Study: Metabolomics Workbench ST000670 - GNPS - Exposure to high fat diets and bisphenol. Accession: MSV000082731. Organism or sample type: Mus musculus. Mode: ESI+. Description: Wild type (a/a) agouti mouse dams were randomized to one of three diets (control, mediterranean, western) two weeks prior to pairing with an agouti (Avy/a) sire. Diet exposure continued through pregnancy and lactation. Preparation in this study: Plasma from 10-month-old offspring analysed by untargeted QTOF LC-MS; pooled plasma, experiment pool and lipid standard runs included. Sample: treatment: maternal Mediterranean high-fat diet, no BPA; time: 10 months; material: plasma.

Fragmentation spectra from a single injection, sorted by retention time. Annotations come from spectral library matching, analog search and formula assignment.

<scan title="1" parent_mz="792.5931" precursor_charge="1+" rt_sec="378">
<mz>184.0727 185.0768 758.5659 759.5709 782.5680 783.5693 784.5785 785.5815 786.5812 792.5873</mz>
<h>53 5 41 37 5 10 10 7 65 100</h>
<label>"C5H15NO4P+" "" "C46H79O6P+•" "" "" "" "" "" "" "C46H83NO7P+ (precursor)"</label>
</scan>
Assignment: [M+H]+ of PC O-38:6, C46H82NO7P (rule-based lipid annotation).

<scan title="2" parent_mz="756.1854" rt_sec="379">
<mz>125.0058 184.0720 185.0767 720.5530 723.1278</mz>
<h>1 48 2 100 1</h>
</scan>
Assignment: Unknown.

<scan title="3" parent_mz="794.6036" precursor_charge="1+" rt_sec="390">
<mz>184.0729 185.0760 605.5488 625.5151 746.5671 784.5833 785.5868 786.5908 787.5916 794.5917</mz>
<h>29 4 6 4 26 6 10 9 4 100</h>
<label>"C5H15NO4P+" "" "C39H73O4+" "" "" "" "" "" "" ""</label>
</scan>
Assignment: Level 3: PC O-38:5 | C46H84NO7P | [M+H]+.

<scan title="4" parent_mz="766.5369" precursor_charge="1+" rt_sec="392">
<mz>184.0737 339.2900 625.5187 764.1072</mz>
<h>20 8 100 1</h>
<label>"C5H15NO4P+" "C21H39O3+" "C41H69O4+" ""</label>
</scan>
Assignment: The ion is C43H77NO8P+. Estimated probability 1.00.

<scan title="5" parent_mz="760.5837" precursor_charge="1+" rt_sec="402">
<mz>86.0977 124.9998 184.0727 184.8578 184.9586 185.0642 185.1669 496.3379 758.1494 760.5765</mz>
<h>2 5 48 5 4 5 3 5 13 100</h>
<label>"" "C2H6O4P+" "C5H15NO4P+" "" "" "" "" "C24H51NO7P+" "" "C42H83NO8P+ (precursor)"</label>
</scan>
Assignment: PC 34:1, C42H82NO8P, [M+H]+; phosphatidylcholine by its class-specific fragments.

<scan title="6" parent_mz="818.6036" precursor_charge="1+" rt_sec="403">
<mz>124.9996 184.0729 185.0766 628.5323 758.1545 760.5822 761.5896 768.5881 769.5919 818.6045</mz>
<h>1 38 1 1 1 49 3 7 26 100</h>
<label>"" "C5H15NO4P+" "" "" "" "" "C46H82O6P+ (C2H3NO lost)" "C44H83NO7P+ (C4H2 lost)" "" "C48H85NO7P+ (precursor)"</label>
</scan>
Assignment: [M+H]+ of PC O-40:7, C48H84NO7P (rule-based lipid annotation). Sum composition; the individual chains are not resolved.

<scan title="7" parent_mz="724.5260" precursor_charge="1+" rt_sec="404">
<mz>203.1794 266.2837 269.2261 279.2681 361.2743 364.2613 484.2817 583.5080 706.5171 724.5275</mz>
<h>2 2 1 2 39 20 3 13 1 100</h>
<label>"C15H23+" "C18H36N+" "" "C19H35O+" "C23H37O3+" "" "C25H43NO6P+" "C39H67O3+" "" "C41H75NO7P+ (precursor)"</label>
</scan>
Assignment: The ion is C41H75NO7P+. Estimated probability 1.00.

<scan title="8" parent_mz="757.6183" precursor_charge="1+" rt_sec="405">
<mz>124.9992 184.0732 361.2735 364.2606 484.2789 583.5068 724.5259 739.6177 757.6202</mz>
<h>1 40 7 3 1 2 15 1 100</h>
<label>"" "C5H15NO4P+" "C23H37O3+" "C18H39NO4P+" "" "" "" "" "C43H86N2O6P+ (precursor)"</label>
</scan>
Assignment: [M+H]+ of SM 38:2;O2, C43H85N2O6P (rule-based lipid annotation). Only the total of carbons and double bonds is known.

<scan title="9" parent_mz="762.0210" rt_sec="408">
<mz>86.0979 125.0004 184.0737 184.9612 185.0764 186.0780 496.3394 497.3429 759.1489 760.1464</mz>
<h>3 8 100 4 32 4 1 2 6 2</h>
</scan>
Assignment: Unknown.

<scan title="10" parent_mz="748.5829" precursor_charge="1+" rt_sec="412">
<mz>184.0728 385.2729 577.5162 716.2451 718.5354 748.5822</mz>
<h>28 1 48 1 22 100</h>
<label>"C5H15NO4P+" "" "C37H69O4+" "" "C39H77NO8P+ (C2H6 lost)" "C41H83NO8P+ (precursor)"</label>
</scan>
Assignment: Level 3: PC 33:0 | C41H82NO8P | [M+H]+.

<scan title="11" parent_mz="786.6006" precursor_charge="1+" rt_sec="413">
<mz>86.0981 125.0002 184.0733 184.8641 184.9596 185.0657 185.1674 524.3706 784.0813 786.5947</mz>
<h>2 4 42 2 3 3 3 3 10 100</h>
<label>"" "C2H6O4P+" "C5H15NO4P+" "" "" "" "" "C26H55NO7P+" "" "C44H85NO8P+ (precursor)"</label>
</scan>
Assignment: [M+H]+ of PC 36:2, C44H84NO8P (rule-based lipid annotation).

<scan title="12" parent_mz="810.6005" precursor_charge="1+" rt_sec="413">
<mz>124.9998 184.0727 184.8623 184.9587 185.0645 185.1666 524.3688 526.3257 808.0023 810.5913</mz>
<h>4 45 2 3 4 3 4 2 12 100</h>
<label>"C2H6O4P+" "C5H15NO4P+" "" "" "" "" "C26H55NO7P+" "" "" "C46H85NO8P+ (precursor)"</label>
</scan>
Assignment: [M+H]+ of PC 38:4, C46H84NO8P (rule-based lipid annotation). Only the total of carbons and double bonds is known.

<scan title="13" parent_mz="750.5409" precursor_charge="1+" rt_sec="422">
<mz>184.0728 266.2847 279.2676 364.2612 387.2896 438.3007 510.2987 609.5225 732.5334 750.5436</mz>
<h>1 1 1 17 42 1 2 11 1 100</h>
<label>"" "" "" "" "C25H39O3+" "" "C27H45NO6P+" "" "" "C43H77NO7P+ (precursor)"</label>
</scan>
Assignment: The ion is C43H77NO7P+. Class: Glycerophospholipids. Estimated probability 1.00.

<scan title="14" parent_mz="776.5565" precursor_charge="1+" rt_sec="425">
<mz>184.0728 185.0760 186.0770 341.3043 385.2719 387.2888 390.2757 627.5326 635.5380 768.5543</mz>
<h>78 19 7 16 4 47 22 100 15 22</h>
<label>"C5H15NO4P+" "" "" "C21H41O3+" "" "C25H39O3+" "C20H41NO4P+" "C41H71O4+" "" ""</label>
</scan>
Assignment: The ion is C45H79NO7P+. Class: Glycerophospholipids. Estimated probability 0.99.

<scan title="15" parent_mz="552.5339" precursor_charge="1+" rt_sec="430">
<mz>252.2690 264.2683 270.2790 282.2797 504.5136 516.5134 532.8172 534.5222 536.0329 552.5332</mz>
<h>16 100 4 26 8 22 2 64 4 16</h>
<label>"C17H34N+" "C18H34N+" "" "C18H36NO+" "C34H66NO+ (CH4O2 lost)" "C35H66NO+ (2 H2O lost)" "" "C35H68NO2+ (H2O lost)" "" "C35H70NO3+ (precursor)"</label>
</scan>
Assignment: Level 3: Cer 18:1;O2/17:0 | C35H69NO3 | [M+H]+. Double-bond positions are not determined.

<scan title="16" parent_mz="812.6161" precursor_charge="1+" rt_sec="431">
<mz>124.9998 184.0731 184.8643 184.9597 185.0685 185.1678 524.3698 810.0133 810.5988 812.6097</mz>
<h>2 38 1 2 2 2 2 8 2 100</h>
<label>"C2H6O4P+" "C5H15NO4P+" "" "" "" "" "C26H55NO7P+" "" "" "C46H87NO8P+ (precursor)"</label>
</scan>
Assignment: Lipid: PC 38:3 (C46H86NO8P, [M+H]+). Only the total of carbons and double bonds is known.

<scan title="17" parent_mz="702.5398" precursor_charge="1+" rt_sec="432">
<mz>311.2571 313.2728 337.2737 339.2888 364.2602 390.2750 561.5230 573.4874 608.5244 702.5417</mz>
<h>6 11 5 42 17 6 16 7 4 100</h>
<label>"C19H35O3+" "C19H37O3+" "C21H37O3+" "C21H39O3+" "C18H39NO4P+" "C20H41NO4P+" "C37H69O3+" "C37H65O4+" "" "C39H77NO7P+ (precursor)"</label>
</scan>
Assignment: C39H77NO7P+; most likely C39H76NO7P as [M+H]+. No structure assigned. Estimated probability 0.99.

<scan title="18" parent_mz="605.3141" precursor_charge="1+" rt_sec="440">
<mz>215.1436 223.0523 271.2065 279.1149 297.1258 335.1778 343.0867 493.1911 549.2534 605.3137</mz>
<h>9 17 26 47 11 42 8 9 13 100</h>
<label>"C15H19O+" "C11H12O3P+" "C19H27O+" "" "" "C19H28O3P+" "" "" "" "C33H51O6P2+ (precursor)"</label>
</scan>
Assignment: Tentative: Bis (2,4-di-tert-butylphenyl) pentaerythritol diphosphite (C33H50O6P2, [M+H]+), CC(C)(C)c1ccc(OP2OCC3(CO2)COP(Oc2ccc(C(C)(C)C)cc2C(C)(C)C)OC3)c(C(C)(C)C)c1, or a close isomer.

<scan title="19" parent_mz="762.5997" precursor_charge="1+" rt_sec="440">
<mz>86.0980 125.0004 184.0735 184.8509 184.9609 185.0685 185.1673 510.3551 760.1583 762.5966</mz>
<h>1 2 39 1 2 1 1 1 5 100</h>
<label>"" "C2H6O4P+" "C5H15NO4P+" "" "" "" "" "" "" "C42H85NO8P+ (precursor)"</label>
</scan>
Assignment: Level 3: PC 34:0 | C42H84NO8P | [M+H]+. Sum composition; the individual chains are not resolved.

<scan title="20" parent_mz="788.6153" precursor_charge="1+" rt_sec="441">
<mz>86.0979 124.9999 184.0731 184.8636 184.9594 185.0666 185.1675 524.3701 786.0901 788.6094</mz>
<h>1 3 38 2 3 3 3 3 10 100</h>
<label>"" "C2H6O4P+" "C5H15NO4P+" "" "" "" "" "C26H55NO7P+" "" "C44H87NO8P+ (precursor)"</label>
</scan>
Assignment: [M+H]+ of PC 36:1, C44H86NO8P (rule-based lipid annotation).

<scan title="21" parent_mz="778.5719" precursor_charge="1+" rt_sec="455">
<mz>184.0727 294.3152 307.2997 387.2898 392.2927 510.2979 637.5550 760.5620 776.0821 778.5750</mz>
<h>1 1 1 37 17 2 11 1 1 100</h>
<label>"" "" "" "C25H39O3+" "" "C27H45NO6P+" "C43H73O3+" "" "" "C45H81NO7P+ (precursor)"</label>
</scan>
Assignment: The ion is C45H81NO7P+. Estimated probability 1.00.

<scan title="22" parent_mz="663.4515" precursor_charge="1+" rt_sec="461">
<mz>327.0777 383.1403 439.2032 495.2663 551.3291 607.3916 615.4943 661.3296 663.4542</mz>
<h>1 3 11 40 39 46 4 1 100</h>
<label>"" "C22H24O4P+" "C26H32O4P+" "C30H40O4P+" "C34H48O4P+" "C38H56O4P+ (C4H8 lost)" "" "" "C42H64O4P+ (precursor)"</label>
</scan>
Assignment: Tris(2,4-di-tert-butylphenyl)phosphate, C42H63O4P, [M+H]+, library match (level 2). SMILES CC(C)(C)c1ccc(OP(=O)(Oc2ccc(C(C)(C)C)cc2C(C)(C)C)Oc2ccc(C(C)(C)C)cc2C(C)(C)C)c(C(C)(C)C)c1 A positional isomer or stereoisomer could give the same spectrum.

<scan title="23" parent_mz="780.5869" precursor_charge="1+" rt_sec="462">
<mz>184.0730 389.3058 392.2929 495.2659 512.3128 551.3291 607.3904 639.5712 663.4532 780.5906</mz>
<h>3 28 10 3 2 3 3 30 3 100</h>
<label>"C5H15NO4P+" "C25H41O3+" "" "" "C27H47NO6P+" "" "" "C43H75O3+" "" "C45H83NO7P+ (precursor)"</label>
</scan>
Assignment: The ion is C45H83NO7P+. Estimated probability 1.00.

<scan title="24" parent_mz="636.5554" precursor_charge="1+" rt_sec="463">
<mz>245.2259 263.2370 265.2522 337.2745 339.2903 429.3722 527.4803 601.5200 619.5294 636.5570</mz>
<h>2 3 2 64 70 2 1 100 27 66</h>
<label>"" "" "" "C21H37O3+" "C21H39O3+" "" "" "C39H69O4+ (H2O + NH3 lost)" "C39H71O5+ (NH3 lost)" "C39H74NO5+ (precursor)"</label>
</scan>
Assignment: Head-group and chain ions give diacylglycerol: DG 18:1_18:2, C39H70O5, [M+NH4]+. Chain lengths come from the fragments; sn-positions and double-bond positions are open.

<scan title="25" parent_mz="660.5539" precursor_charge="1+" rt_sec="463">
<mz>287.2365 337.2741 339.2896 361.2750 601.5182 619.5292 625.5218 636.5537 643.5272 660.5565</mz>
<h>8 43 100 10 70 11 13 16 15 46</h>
<label>"C20H31O+" "C21H37O3+" "C21H39O3+" "C23H37O3+" "C39H69O4+ (C2H5NO lost)" "C39H71O5+ (C2H3N lost)" "C41H69O4+ (H2O + NH3 lost)" "" "C41H71O5+ (NH3 lost)" "C41H74NO5+ (precursor)"</label>
</scan>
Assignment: Fragments are those of a diacylglycerol. Mass fits DG 38:5, C41H70O5, as [M+NH4]+. Only the total of carbons and double bonds is known.

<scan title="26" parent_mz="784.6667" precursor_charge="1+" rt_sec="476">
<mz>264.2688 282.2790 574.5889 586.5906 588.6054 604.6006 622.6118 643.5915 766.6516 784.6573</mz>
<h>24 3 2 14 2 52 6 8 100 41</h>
<label>"C18H34N+" "" "" "C40H76NO+" "" "C40H78NO2+" "C40H80NO3+" "C39H79O6+" "C46H88NO7+ (H2O lost)" "C46H90NO8+ (precursor)"</label>
</scan>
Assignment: C46H90NO8+; most likely C46H89NO8 as [M+H]+. No structure assigned. Estimated probability 1.00.

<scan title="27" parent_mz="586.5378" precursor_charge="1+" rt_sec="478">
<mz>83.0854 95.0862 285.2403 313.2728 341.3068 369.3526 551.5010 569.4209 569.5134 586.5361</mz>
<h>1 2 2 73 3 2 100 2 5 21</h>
<label>"" "" "" "C19H37O3+" "" "" "C35H67O4+ (H2O + NH3 lost)" "" "C35H69O5+ (NH3 lost)" "C35H72NO5+ (precursor)"</label>
</scan>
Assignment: [M+NH4]+ of DG 16:0_16:0, C35H68O5 (rule-based lipid annotation). The spectrum gives chain length, not branching or attachment site.

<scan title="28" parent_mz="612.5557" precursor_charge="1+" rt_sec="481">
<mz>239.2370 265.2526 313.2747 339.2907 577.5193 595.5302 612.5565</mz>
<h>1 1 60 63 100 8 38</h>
<label>"" "" "C19H37O3+" "C21H39O3+" "C37H69O4+ (H2O + NH3 lost)" "C37H71O5+ (NH3 lost)" "C37H74NO5+ (precursor)"</label>
</scan>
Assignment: Lipid: DG 16:0_18:1 (C37H70O5, [M+NH4]+).

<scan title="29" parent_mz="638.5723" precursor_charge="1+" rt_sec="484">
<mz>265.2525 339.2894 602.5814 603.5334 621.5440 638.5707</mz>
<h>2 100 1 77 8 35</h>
<label>"" "C21H39O3+" "" "C39H71O4+ (H2O + NH3 lost)" "C39H73O5+ (NH3 lost)" "C39H76NO5+ (precursor)"</label>
</scan>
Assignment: Fragments are those of a diacylglycerol. Mass fits DG 18:1_18:1, C39H72O5, as [M+NH4]+.

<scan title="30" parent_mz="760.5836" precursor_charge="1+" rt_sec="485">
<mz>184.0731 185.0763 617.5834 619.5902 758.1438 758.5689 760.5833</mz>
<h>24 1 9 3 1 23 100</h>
<label>"C5H15NO4P+" "" "C41H77O3+" "" "" "" "C42H83NO8P+ (precursor)"</label>
</scan>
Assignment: PC 34:1, C42H82NO8P, [M+H]+; phosphatidylcholine by its class-specific fragments. Only the total of carbons and double bonds is known.

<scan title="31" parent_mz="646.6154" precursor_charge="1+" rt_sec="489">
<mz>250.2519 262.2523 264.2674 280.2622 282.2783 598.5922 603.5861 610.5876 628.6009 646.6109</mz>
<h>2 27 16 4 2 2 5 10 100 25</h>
<label>"" "C18H32N+" "C18H34N+" "C18H34NO+" "" "" "" "" "C42H78NO2+ (H2O lost)" "C42H80NO3+ (precursor)"</label>
</scan>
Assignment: The ion is C42H80NO3+. Estimated probability 0.99.

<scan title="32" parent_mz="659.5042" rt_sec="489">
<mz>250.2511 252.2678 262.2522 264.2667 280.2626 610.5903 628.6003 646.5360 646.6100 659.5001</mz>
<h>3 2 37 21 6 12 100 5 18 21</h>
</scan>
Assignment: No annotation.

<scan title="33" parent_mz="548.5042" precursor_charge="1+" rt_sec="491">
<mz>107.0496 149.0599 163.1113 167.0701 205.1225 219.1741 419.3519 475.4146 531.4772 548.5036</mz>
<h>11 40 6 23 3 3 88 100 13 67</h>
<label>"C7H7O+" "C9H9O2+" "C11H15O+" "C9H11O3+" "" "" "C27H47O3+" "C31H55O3+ (C4H11N lost)" "C35H63O3+ (NH3 lost)" "C35H66NO3+ (precursor)"</label>
</scan>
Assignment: The ion is C35H66NO3+. Estimated probability 1.00.

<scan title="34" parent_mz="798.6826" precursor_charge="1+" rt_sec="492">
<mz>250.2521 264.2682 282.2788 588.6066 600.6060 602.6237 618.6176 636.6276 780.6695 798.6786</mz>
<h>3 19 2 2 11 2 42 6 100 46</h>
<label>"" "C18H34N+" "" "" "C41H78NO+" "" "C41H80NO2+" "C41H82NO3+" "C47H90NO7+ (H2O lost)" "C47H92NO8+ (precursor)"</label>
</scan>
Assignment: C47H92NO8+; most likely C47H91NO8 as [M+H]+. No structure assigned. Estimated probability 1.00.

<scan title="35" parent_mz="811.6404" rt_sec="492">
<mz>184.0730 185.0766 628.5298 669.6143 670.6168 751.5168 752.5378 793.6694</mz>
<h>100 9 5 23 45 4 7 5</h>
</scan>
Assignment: Unknown.

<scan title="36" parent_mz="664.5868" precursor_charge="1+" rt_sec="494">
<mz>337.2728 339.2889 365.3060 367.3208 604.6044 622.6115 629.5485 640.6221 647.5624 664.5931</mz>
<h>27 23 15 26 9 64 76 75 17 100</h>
<label>"C21H37O3+" "C21H39O3+" "C23H41O3+" "C23H43O3+" "" "" "C41H73O4+ (H2O + NH3 lost)" "" "C41H75O5+ (NH3 lost)" "C41H78NO5+ (precursor)"</label>
</scan>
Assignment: DG 38:3, C41H74O5, [M+NH4]+; diacylglycerol by its class-specific fragments.

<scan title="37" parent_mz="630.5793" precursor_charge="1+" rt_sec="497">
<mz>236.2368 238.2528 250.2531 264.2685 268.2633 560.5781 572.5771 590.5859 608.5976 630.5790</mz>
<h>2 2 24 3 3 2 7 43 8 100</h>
<label>"C16H30N+" "C16H32N+" "C17H32N+" "C18H34N+" "C17H34NO+" "" "" "" "" "C39H77NNaO3+ (precursor)"</label>
</scan>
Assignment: C39H77NNaO3+; most likely C39H77NO3 as [M+Na]+. No structure assigned. Class: Sphingolipids. Estimated probability 0.97.

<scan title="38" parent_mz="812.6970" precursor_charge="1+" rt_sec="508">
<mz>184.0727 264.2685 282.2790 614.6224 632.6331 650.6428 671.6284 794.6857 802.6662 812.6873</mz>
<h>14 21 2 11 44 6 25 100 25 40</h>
<label>"C9H12O4+•" "C18H34N+" "" "C42H80NO+" "C42H82NO2+" "C42H84NO3+" "" "C48H92NO7+ (H2O lost)" "" ""</label>
</scan>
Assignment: C48H94NO8+; most likely C48H93NO8 as [M+H]+. No structure assigned. Class: Sphingolipids. Estimated probability 0.99.
